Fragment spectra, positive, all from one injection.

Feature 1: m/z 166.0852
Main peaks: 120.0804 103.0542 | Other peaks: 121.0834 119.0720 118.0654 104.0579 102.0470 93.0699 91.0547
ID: C9H11NO2, seen as [M+H]+; assigned to Phenylalanine, NC(Cc1ccccc1)C(=O)O. Class: Carboxylic acids and derivatives. Estimated probability 0.93. It comes off at 28 s.
Peak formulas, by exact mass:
- 120.0804: C8H10N+ phenylalanine immonium
- 103.0542: C8H7+ (loss of CH5NO2)
- 93.0699: C7H9+ (loss of C2H3NO2)
- 91.0547: C7H7+ benzyl/tropylium
Candidates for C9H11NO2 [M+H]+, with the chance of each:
- Phenylalanine, NC(Cc1ccccc1)C(=O)O: 0.93
- none of these: 0.07

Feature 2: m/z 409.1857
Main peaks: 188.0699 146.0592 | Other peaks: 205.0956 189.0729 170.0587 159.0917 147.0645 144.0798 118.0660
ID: Ion formula C22H25N4O4+; adduct and structure open. Estimated probability 0.99. It comes off at 52 s.
Peak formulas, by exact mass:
- 188.0699: C11H10NO2+
- 159.0917: C10H11N2+
- 146.0592: C9H8NO+
- 144.0798: C10H10N+
Candidates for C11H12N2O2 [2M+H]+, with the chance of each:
- Tryptophan, NC(Cc1c[nH]c2ccccc12)C(=O)O: 0.30
- none of these: 0.70

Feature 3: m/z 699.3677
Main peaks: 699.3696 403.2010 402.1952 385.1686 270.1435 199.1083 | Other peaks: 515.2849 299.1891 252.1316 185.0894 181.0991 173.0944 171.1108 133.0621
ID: C30H51N8O11+; most likely C30H50N8O11 as [M+H]+. No structure assigned. Class: Polypeptides. Estimated probability 0.90. It comes off at 153 s.
Peak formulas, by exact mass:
- 699.3696: C30H51N8O11+ (precursor)
- 270.1435: C12H20N3O4+
- 173.0944: C10H11N3+•

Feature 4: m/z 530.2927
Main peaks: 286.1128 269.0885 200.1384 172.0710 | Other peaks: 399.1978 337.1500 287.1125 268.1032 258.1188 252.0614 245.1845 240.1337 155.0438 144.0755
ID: C22H40N7O8+; most likely C22H39N7O8 as [M+H]+. No structure assigned. Estimated probability 0.95. It comes off at 174 s.
Peak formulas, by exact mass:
- 399.1978: C16H27N6O6+ (loss of C6H13NO2)
- 337.1500: C15H21N4O5+ (loss of C7H19N3O3)
- 286.1128: C10H16N5O5+
- 245.1845: C12H25N2O3+
- 240.1337: C11H18N3O3+
- 200.1384: C9H18N3O2+
- 172.0710: C6H10N3O3+

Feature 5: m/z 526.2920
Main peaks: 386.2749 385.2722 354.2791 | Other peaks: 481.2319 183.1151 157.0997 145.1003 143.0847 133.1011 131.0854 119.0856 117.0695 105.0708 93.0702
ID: Lipid: LPE 22:6 (C27H44NO7P, [M+H]+). It comes off at 375 s.
Peak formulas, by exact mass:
- 481.2319: C25H38O7P+ (loss of C2H7N)
- 385.2722: C25H37O3+ (loss of C2H8NO4P)
- 354.2791: C24H36NO+ (loss of C3H9O6P)
- 145.1003: C11H13+
- 143.0847: C11H11+
- 133.1011: C10H13+
- 131.0854: C10H11+
- 119.0856: C9H11+
- 117.0695: C9H9+
- 93.0702: C7H9+

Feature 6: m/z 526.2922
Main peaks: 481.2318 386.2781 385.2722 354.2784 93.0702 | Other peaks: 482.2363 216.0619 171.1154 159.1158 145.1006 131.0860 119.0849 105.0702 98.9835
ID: Lipid: LPE 22:6 (C27H44NO7P, [M+H]+). Double-bond position and branching are not determined. It comes off at 376 s.
Peak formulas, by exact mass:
- 481.2318: C25H38O7P+ (loss of C2H7N)
- 385.2722: C25H37O3+ (loss of C2H8NO4P)
- 354.2784: C24H36NO+ (loss of C3H9O6P)
- 216.0619: C5H15NO6P+
- 171.1154: C13H15+
- 159.1158: C12H15+
- 145.1006: C11H13+
- 131.0860: C10H11+
- 119.0849: C9H11+
- 105.0702: C8H9+
- 98.9835: H4O4P+
- 93.0702: C7H9+

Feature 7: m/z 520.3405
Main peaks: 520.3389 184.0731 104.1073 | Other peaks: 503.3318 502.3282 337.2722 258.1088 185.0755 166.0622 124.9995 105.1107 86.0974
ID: [M+H]+ of LPC 18:2, C26H50NO7P (rule-based lipid annotation). It comes off at 379 s.
Peak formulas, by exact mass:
- 520.3389: C26H51NO7P+ (precursor)
- 502.3282: C26H49NO6P+ (loss of H2O)
- 337.2722: C21H37O3+ (loss of C5H14NO4P)
- 258.1088: C8H21NO6P+
- 184.0731: C5H15NO4P+
- 124.9995: C2H6O4P+
- 104.1073: C5H14NO+

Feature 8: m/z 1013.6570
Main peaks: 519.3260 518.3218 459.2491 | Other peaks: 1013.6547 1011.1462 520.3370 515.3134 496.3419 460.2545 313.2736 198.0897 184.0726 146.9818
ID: Ion formula C48H100N2NaO14P2+; adduct and structure open. Estimated probability 0.99. It comes off at 386 s.
Peak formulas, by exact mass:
- 1013.6547: C48H100N2NaO14P2+ (precursor)
- 146.9818: C2H5NaO4P+

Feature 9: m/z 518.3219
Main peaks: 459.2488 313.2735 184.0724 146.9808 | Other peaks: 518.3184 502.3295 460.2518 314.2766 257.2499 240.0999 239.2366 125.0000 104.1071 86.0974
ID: Ion formula C24H50NNaO7P+; adduct and structure open. Estimated probability 1.00. It comes off at 387 s.
Peak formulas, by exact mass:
- 518.3184: C24H50NNaO7P+ (precursor)
- 459.2488: C21H41NaO7P+ (loss of C3H9N)
- 313.2735: C19H37O3+
- 146.9808: C2H5NaO4P+
- 104.1071: C5H14NO+

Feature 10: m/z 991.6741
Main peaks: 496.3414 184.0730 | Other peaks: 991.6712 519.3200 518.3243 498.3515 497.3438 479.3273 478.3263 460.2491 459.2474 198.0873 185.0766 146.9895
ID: Ion formula C48H101N2O14P2+; adduct and structure open. Estimated probability 0.98. It comes off at 387 s.
Peak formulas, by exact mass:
- 991.6712: C48H101N2O14P2+ (precursor)
- 496.3414: C31H46NO4+
- 478.3263: C24H49NO6P+
- 184.0730: C5H15NO4P+

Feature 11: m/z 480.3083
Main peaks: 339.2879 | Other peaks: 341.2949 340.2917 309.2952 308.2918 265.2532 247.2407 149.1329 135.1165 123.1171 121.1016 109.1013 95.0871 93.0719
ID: Level 3: LPE 18:1 | C23H46NO7P | [M+H]+. It comes off at 390 s.
Peak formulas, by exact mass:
- 339.2879: C21H39O3+ (loss of C2H8NO4P)
- 265.2532: C18H33O+
- 247.2407: C18H31+
- 135.1165: C10H15+

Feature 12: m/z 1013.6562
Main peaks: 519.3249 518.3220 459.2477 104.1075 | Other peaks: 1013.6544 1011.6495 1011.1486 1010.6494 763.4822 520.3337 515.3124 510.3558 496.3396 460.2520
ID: Ion formula C48H100N2NaO14P2+; adduct and structure open. Estimated probability 0.99. It comes off at 392 s.
Peak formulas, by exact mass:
- 1013.6544: C48H100N2NaO14P2+ (precursor)
- 104.1075: C5H14NO+

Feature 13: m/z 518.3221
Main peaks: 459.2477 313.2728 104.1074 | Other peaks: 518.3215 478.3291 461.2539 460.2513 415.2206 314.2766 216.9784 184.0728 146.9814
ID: Tentative: LPC 16:0 (C24H50NO7P, [M+Na]+). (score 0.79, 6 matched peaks) Co-elutes with scan 12, which gives this ion as a fragment: possibly formed in the source. It comes off at 393 s.
Peak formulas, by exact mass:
- 518.3215: C24H50NNaO7P+ (precursor)
- 459.2477: C21H41NaO7P+ (loss of C3H9N)
- 415.2206: C19H37NaO6P+ (loss of C5H13NO)
- 313.2728: C19H37O3+
- 146.9814: C2H5NaO4P+
- 104.1074: C5H14NO+

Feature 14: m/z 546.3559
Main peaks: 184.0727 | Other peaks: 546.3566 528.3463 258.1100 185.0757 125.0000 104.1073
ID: [M+H]+ of LPC 20:3, C28H52NO7P (rule-based lipid annotation). It comes off at 393 s.
Peak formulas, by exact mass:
- 546.3566: C28H53NO7P+ (precursor)
- 184.0727: C5H15NO4P+
- 125.0000: C2H6O4P+
- 104.1073: C5H14NO+

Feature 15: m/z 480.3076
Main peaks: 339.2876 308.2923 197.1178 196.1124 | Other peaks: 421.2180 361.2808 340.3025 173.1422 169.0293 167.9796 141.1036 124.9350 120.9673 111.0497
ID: LPE 18:1, C23H46NO7P, [M+H]+; lysophosphatidylethanolamine by its class-specific fragments. Double-bond position and branching are not determined. It comes off at 398 s.
Peak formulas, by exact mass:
- 339.2876: C21H39O3+ (loss of C2H8NO4P)
- 196.1124: C14H14N+
- 120.9673: C2H2O4P+

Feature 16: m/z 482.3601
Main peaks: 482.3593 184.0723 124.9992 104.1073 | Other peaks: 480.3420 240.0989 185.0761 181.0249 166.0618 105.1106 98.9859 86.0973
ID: C24H52NO6P, seen as [M+H]+: LPC O-16:0. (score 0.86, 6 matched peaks). It comes off at 404 s.
Peak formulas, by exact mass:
- 482.3593: C24H53NO6P+ (precursor)
- 184.0723: C5H15NO4P+
- 166.0618: C5H13NO3P+
- 124.9992: C2H6O4P+
- 104.1073: C5H14NO+

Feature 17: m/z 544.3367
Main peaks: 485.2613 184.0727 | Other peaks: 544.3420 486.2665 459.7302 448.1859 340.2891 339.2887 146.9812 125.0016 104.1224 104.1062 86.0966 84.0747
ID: C26H52NNaO7P+; most likely C26H52NO7P as [M+Na]+. No structure assigned. Class: Glycerophospholipids. Estimated probability 0.96. It comes off at 408 s.
Peak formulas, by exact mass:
- 544.3420: C26H52NNaO7P+ (precursor)
- 485.2613: C23H43NaO7P+ (loss of C3H9N)
- 339.2887: C21H39O3+
- 146.9812: C2H5NaO4P+
- 104.1062: C5H14NO+
- 86.0966: C5H12N+

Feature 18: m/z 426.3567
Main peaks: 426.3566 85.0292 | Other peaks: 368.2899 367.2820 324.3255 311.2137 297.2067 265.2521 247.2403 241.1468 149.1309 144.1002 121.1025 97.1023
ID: Lipid: CAR 18:1 (C25H47NO4, [M+H]+). Double-bond position and branching are not determined. It comes off at 409 s.
Peak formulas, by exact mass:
- 426.3566: C25H48NO4+ (precursor)
- 367.2820: C22H39O4+ (loss of C3H9N)
- 324.3255: C21H42NO+ (loss of C4H6O3)
- 297.2067: C17H29O4+ (loss of C8H19N)
- 265.2521: C18H33O+ (loss of C7H15NO3)
- 247.2403: C18H31+ (loss of C7H17NO4)

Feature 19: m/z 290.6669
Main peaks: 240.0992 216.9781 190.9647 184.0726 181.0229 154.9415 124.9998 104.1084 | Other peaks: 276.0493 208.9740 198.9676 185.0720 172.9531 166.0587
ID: Unassigned. It comes off at 424 s.

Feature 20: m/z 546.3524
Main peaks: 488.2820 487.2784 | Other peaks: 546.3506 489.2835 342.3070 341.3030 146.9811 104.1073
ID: LPC 18:0, C26H54NO7P, [M+Na]+ (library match). Branching and the place of the chain on the backbone are not determined. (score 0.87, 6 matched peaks). It comes off at 430 s.
Peak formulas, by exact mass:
- 546.3506: C26H54NNaO7P+ (precursor)
- 487.2784: C23H45NaO7P+ (loss of C3H9N)
- 341.3030: C21H41O3+
- 146.9811: C2H5NaO4P+
- 104.1073: C5H14NO+

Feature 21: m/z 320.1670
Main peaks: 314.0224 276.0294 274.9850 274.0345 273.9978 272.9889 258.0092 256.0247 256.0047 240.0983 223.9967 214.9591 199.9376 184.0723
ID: Unknown. It comes off at 430 s.

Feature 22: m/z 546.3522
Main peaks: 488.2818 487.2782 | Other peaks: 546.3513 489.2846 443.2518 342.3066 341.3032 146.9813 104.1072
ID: C26H54NO7P, seen as [M+Na]+: LPC 18:0. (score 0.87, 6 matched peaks). It comes off at 431 s.
Peak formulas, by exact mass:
- 546.3513: C26H54NNaO7P+ (precursor)
- 487.2782: C23H45NaO7P+ (loss of C3H9N)
- 341.3032: C21H41O3+
- 146.9813: C2H5NaO4P+
- 104.1072: C5H14NO+

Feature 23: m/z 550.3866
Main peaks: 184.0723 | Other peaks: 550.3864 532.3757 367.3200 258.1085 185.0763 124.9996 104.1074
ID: Level 3: LPC 20:1 | C28H56NO7P | [M+H]+. It comes off at 439 s.
Peak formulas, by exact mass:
- 550.3864: C28H57NO7P+ (precursor)
- 532.3757: C28H55NO6P+ (loss of H2O)
- 184.0723: C5H15NO4P+
- 124.9996: C2H6O4P+
- 104.1074: C5H14NO+

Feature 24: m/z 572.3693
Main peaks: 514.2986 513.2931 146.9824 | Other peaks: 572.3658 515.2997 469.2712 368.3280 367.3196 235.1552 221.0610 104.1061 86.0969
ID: C28H56NNaO7P+; most likely C28H56NO7P as [M+Na]+. No structure assigned. Estimated probability 0.97. It comes off at 439 s.
Peak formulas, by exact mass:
- 572.3658: C28H56NNaO7P+ (precursor)
- 513.2931: C25H47NaO7P+ (loss of C3H9N)
- 367.3196: C23H43O3+
- 146.9824: C2H5NaO4P+
- 104.1061: C5H14NO+
- 86.0969: C5H12N+

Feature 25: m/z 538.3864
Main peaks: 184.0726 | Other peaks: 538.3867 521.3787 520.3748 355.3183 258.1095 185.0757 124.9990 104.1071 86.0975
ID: [M+H]+ of LPC 19:0, C27H56NO7P (rule-based lipid annotation). Branching and the place of the chain on the backbone are not determined. It comes off at 454 s.
Peak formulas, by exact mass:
- 538.3867: C27H57NO7P+ (precursor)
- 184.0726: C5H15NO4P+
- 124.9990: C2H6O4P+
- 104.1071: C5H14NO+

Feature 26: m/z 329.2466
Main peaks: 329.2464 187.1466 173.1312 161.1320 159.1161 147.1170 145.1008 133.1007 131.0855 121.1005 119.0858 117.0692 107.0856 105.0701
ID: Ion formula C22H33O2+; adduct and structure open. Estimated probability 1.00. It comes off at 467 s.
Peak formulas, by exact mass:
- 329.2464: C22H33O2+ (precursor)
- 173.1312: C13H17+ (loss of C9H16O2)
- 161.1320: C12H17+ (loss of C10H16O2)
- 159.1161: C12H15+ (loss of C10H18O2)
- 147.1170: C11H15+ (loss of C11H18O2)
- 145.1008: C11H13+ (loss of C11H20O2)
- 133.1007: C10H13+ (loss of C12H20O2)
- 131.0855: C10H11+ (loss of C12H22O2)
- 121.1005: C9H13+
- 119.0858: C9H11+
- 117.0692: C9H9+
- 107.0856: C8H11+
- 105.0701: C8H9+

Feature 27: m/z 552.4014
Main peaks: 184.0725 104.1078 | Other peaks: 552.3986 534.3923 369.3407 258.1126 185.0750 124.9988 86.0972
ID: Lipid: LPC 20:0 (C28H58NO7P, [M+H]+). It comes off at 470 s.
Peak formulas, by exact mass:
- 552.3986: C28H59NO7P+ (precursor)
- 534.3923: C28H57NO6P+ (loss of H2O)
- 184.0725: C5H15NO4P+

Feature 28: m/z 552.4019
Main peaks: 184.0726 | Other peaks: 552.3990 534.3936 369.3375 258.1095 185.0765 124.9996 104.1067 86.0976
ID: Level 3: LPC 20:0 | C28H58NO7P | [M+H]+. It comes off at 477 s.
Peak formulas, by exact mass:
- 552.3990: C28H59NO7P+ (precursor)
- 184.0726: C5H15NO4P+
- 104.1067: C5H14NO+

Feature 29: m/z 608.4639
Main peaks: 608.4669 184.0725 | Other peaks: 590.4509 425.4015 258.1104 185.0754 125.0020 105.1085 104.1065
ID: LPC 24:0, C32H66NO7P, [M+H]+; lysophosphatidylcholine by its class-specific fragments. The spectrum gives chain length, not branching or attachment site. It comes off at 484 s.
Peak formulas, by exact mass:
- 608.4669: C32H67NO7P+ (precursor)
- 590.4509: C32H65NO6P+ (loss of H2O)
- 184.0725: C5H15NO4P+
- 104.1065: C5H14NO+

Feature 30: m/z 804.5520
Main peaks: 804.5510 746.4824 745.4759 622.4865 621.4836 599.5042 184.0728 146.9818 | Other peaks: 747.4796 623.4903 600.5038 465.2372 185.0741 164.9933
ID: Ion formula C44H80NNaO8P+; adduct and structure open. Estimated probability 0.98. It comes off at 506 s.
Peak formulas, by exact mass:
- 804.5510: C44H80NNaO8P+ (precursor)
- 746.4824: C41H72NaO8P+•
- 745.4759: C41H71NaO8P+ (loss of C3H9N)
- 146.9818: C2H5NaO4P+

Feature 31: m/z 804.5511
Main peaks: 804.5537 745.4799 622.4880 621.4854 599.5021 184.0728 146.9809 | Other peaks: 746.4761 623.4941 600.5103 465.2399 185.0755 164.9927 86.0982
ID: Ion formula C44H80NNaO8P+; adduct and structure open. Class: Glycerophospholipids. Estimated probability 0.98. It comes off at 510 s.
Peak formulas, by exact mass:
- 804.5537: C44H80NNaO8P+ (precursor)
- 465.2399: C25H38O6P+
- 164.9927: C2H7NaO5P+
- 146.9809: C2H5NaO4P+

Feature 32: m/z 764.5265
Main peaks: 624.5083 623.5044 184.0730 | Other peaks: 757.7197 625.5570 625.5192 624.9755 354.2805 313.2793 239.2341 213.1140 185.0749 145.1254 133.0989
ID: Ion formula C43H75NO8P+; adduct and structure open. Estimated probability 0.99. It comes off at 514 s.
Peak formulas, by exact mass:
- 625.5570: C42H73O3+ (loss of CH2NO5P)
- 625.5192: C41H69O4+ (loss of C2H6NO4P)
- 623.5044: C41H67O4+ (loss of C2H8NO4P)
- 184.0730: C5H15NO4P+

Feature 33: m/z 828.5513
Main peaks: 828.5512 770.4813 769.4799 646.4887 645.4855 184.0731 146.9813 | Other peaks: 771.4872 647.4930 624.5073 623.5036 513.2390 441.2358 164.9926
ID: Ion formula C46H80NNaO8P+; adduct and structure open. Estimated probability 0.98. It comes off at 527 s.
Peak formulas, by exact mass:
- 828.5512: C46H80NNaO8P+ (precursor)
- 623.5036: C41H67O4+
- 513.2390: C27H39NaO6P+
- 146.9813: C2H5NaO4P+

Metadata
Sample origin: Mus musculus
Mass spectrometer: impact
Extract: methanol-water (1:1)
Health: colorectal cancer
Method: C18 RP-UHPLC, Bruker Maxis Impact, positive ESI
Material: caecum tissue
Title: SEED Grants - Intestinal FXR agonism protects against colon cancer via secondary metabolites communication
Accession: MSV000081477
